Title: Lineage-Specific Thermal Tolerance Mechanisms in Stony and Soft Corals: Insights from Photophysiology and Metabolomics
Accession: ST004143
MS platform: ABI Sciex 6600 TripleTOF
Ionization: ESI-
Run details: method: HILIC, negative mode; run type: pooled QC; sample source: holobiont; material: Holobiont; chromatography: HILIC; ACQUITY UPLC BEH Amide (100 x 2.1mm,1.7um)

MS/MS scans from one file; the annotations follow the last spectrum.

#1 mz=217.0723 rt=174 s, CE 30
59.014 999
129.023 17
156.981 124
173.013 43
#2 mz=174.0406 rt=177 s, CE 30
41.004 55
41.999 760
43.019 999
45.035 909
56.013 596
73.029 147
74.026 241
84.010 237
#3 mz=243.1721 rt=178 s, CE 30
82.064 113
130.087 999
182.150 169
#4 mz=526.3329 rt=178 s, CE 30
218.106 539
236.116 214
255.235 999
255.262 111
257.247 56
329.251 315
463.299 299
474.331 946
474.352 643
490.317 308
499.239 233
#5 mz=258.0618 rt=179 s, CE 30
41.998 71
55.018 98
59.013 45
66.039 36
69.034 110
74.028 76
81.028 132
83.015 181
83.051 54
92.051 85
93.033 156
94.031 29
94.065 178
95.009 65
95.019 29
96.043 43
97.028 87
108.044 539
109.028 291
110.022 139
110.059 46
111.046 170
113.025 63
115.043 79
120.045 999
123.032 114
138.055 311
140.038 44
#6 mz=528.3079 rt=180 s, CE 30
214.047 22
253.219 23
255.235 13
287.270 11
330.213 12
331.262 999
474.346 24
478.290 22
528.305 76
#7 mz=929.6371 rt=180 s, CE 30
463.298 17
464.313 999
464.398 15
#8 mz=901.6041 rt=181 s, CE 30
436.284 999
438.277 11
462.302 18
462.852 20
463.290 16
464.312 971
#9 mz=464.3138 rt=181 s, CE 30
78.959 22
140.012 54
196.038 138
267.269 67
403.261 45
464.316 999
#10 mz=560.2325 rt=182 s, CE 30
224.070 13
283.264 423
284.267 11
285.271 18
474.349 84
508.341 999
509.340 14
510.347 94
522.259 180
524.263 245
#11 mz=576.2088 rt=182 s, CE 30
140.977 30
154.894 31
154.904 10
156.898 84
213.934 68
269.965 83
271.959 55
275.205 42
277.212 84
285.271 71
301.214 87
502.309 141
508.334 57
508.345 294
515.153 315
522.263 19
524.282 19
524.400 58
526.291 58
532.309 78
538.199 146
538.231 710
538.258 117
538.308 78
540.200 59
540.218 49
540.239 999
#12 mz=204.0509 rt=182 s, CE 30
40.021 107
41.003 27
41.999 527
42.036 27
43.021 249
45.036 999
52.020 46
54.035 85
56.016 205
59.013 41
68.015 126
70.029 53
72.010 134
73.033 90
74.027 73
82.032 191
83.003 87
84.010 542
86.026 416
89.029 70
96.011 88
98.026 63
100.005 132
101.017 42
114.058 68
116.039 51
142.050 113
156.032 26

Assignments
1 (217.0723): Composition C9H13O6-; not identified further.
2 (174.0406): C6H8NO5-; most likely C6H9NO5 as [M-H]-. No structure assigned.
Structure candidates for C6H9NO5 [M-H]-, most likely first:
2-[(2-ethoxy-2-oxoacetyl)amino]acetic acid, CCOC(=O)C(=O)NCC(=O)O 0.37
1-O-ethyl 2-O-[(2E)-2-hydroxyiminoethyl], CCOC(=O)C(=O)OCC=NO 0.05
2-[(2-ethoxy-2-oxoethyl)amino]-2-oxoacetic acid, CCOC(=O)CNC(=O)C(=O)O 0.03
something else 0.55
3 (243.1721): C12H23N2O3-; most likely C12H24N2O3 as [M-H]-. No structure assigned.
Structure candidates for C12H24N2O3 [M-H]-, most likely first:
2-(6-aminohexanoylamino)-4-methylpentanoic acid, CC(C)CC(NC(=O)CCCCCN)C(=O)O 0.13
Leucylleucine, CC(C)CC(N)C(=O)NC(CC(C)C)C(=O)O 0.05
something else 0.82
4 (526.3329): No annotation.
5 (258.0618): C10H12NO7-; most likely C10H13NO7 as [M-H]-. No structure assigned.
6 (528.3079): lysophosphatidylethanolamine; LPE 22:4; C27H48NO7P; [M-H]-.
7 (929.6371): Composition C46H95N2O12P2-; not identified further. This ion alone may not settle the call.
8 (901.6041): Composition C44H91N2O12P2-; not identified further. Class: Glycerophospholipids. This ion alone may not settle the call.
9 (464.3138): Composition C23H47NO6P-; not identified further. Class: Glycerophospholipids.
10 (560.2325): Unknown.
11 (576.2088): Not annotated.
12 (204.0509): C7H10NO6-; most likely C7H11NO6 as [M-H]-. No structure assigned.
Structure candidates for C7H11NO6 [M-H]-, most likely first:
2-[(2-ethoxy-2-oxoacetyl)amino]-3-hydroxypropanoic acid, CCOC(=O)C(=O)NC(CO)C(=O)O 0.40
something else 0.60
